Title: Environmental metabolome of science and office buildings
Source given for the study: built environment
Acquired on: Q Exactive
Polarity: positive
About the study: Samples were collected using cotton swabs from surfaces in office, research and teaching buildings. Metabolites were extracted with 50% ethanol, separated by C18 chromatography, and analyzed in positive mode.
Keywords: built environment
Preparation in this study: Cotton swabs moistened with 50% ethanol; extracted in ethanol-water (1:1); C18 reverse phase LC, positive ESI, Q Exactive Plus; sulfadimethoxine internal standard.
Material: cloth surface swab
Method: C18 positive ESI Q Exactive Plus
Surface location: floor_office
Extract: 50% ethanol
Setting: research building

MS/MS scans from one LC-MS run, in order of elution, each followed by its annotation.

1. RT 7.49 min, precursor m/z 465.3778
57.0701|0.38 <C4H9+>
69.0699|0.04 <C5H9+>
71.0855|0.40 <C5H11+>
73.0649|0.03
81.0697|0.04
83.0854|0.05 <C6H11+>
85.1011|0.27 <C6H13+>
89.0596|1.00
95.0855|0.05 <C7H11+>
97.1011|0.03
99.1166|0.04
107.0703|0.03
109.1011|0.04
130.0863|0.08
133.0858|0.58
177.1121|0.16
195.1226|0.04
239.1484|0.05 <C10H23O6+>
283.1748|0.14 <C12H27O7+>
365.1935|0.09
421.3520|0.03
425.2139|0.53
ID: C25H53O7+; most likely C25H52O7 as [M+H]+. No structure assigned. Likely class: Organooxygen compounds. (p = 0.93).
Possible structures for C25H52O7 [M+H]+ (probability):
  29% CCCCCCCCCCCCCOCCOCCOCCOCCOCCOCCO
  4% CC(C)CCCCCCCCCCOCCOCCOCCOCCOCCOCCO
  67% none of these

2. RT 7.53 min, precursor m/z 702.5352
57.0702|0.15 <C4H9+>
59.0493|0.02
71.0855|0.17 <C5H11+>
73.0648|0.04
85.1011|0.11 <C6H13+>
87.0440|0.12 <C4H7O2+>
89.0596|1.00 <C4H9O2+>
90.0631|0.02
95.0856|0.02
107.0704|0.03
117.0910|0.04 <C6H13O2+>
130.0862|0.07
131.0705|0.04
133.0858|0.69 <C6H13O3+>
175.0965|0.03
177.1120|0.24 <C8H17O4+>
183.2106|0.03
221.1381|0.05 <C10H21O5+>
227.1277|0.03
283.1750|0.03
327.2006|0.02
503.3062|0.13 <C22H47O12+>
ID: C35H76NO12+; most likely C35H72O12 as [M+NH4]+. No structure assigned. Likely class: Organooxygen compounds. (p = 0.94).
Possible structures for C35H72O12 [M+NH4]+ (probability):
  30% CCCCCCCCCCCCCOCCOCCOCCOCCOCCOCCOCCOCCOCCOCCOCCO
  8% CC(C)CCCCCCCCCCOCCOCCOCCOCCOCCOCCOCCOCCOCCOCCOCCO
  62% none of these

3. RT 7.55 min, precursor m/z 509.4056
57.0701|0.22 <C4H9+>
69.0700|0.03
71.0855|0.22 <C5H11+>
73.0648|0.04
81.0698|0.03
83.0853|0.03
85.1011|0.14 <C6H13+>
87.0440|0.05 <C4H7O2+>
89.0596|1.00
95.0855|0.04
97.1012|0.04
99.1167|0.03
107.0703|0.03
109.1012|0.03
111.1166|0.02
117.0911|0.03
130.0862|0.07
133.0858|0.58
177.1120|0.15
283.1741|0.04
311.2939|0.16
327.2008|0.11 <C14H31O8+>
ID: C27H57O8+; most likely C27H56O8 as [M+H]+. No structure assigned. (p = 0.97).
Possible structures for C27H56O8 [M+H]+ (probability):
  30% CCCCCCCCCCCCCOCCOCCOCCOCCOCCOCCOCCO
  10% CC(C)CCCCCCCCCCOCCOCCOCCOCCOCCOCCOCCO
  60% none of these

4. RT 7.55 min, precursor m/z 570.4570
57.0701|0.10 <C4H9+>
71.0855|0.12 <C5H11+>
73.0648|0.02 <C4H9O+>
85.1011|0.07 <C6H13+>
87.0440|0.05 <C4H7O2+>
89.0596|1.00 <C4H9O2+>
90.0629|0.02
107.0702|0.02 <C4H11O3+>
117.0907|0.02 <C6H13O2+>
130.0862|0.05
133.0858|0.70 <C6H13O3+>
134.0891|0.02
177.1119|0.26 <C8H17O4+>
221.1380|0.04 <C10H21O5+>
283.1746|0.04 <C12H27O7+>
327.2009|0.04 <C14H31O8+>
371.2269|0.37 <C16H35O9+>
372.2305|0.03
553.4301|0.05 <C29H61O9+>
570.4594|0.03 <C29H64NO9+ precursor>
ID: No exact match. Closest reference: Polidocanol, CCCCCCCCCCCCOCCOCCOCCOCCOCCOCCOCCOCCOCCO ([M+NH4]+ 600.4681), shifted by -30.0106 (-CH2O). 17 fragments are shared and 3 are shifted. Formula C29H60O9, [M+NH4]+. The formula is firmer than the structure.

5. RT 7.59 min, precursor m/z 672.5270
57.0701|0.33 <C4H9+>
59.0494|1.00 <C3H7O+>
69.0699|0.06 <C5H9+>
71.0855|0.31 <C5H11+>
83.0854|0.07 <C6H11+>
85.1011|0.21 <C6H13+>
87.0440|0.13 <C4H7O2+>
89.0596|0.69 <C4H9O2+>
95.0854|0.07 <C7H11+>
97.1010|0.09 <C7H13+>
103.0389|0.20 <C4H7O3+>
115.1116|0.17 <C7H15O+>
117.0909|0.15 <C6H13O2+>
125.0963|0.09 <C8H13O+>
130.0862|0.06
133.0858|0.41 <C6H13O3+>
173.1532|0.26 <C10H21O2+>
175.0970|0.06 <C8H15O4+>
177.1122|0.14 <C8H17O4+>
189.1117|0.06 <C9H17O4+>
227.1271|0.09 <C12H19O4+>
672.5215|0.06 <C34H74NO11+ precursor>
ID: C34H74NO11+; most likely C34H70O11 as [M+NH4]+. No structure assigned. (p = 0.97).
Possible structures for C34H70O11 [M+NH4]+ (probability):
  4% CCCCCCCCCCOCC(C)OCC(C)OCC(C)OCC(C)OCCOCCOCCOCCOCCOCCO (in silico)
  3% CCCCCCCCCCCOCC(C)OCC(C)OCC(C)OCCOCCOCCOCCOCCOCCOCCO
  3% CCCCCCCCCCCCCCOCCOCCOCCOCCOCCOCCOCCOCCOCCOCCO
  3% CCCCCCCCCCCCOCC(C)OCC(C)OCCOCCOCCOCCOCCOCCOCCOCCO (in silico)
  87% none of these
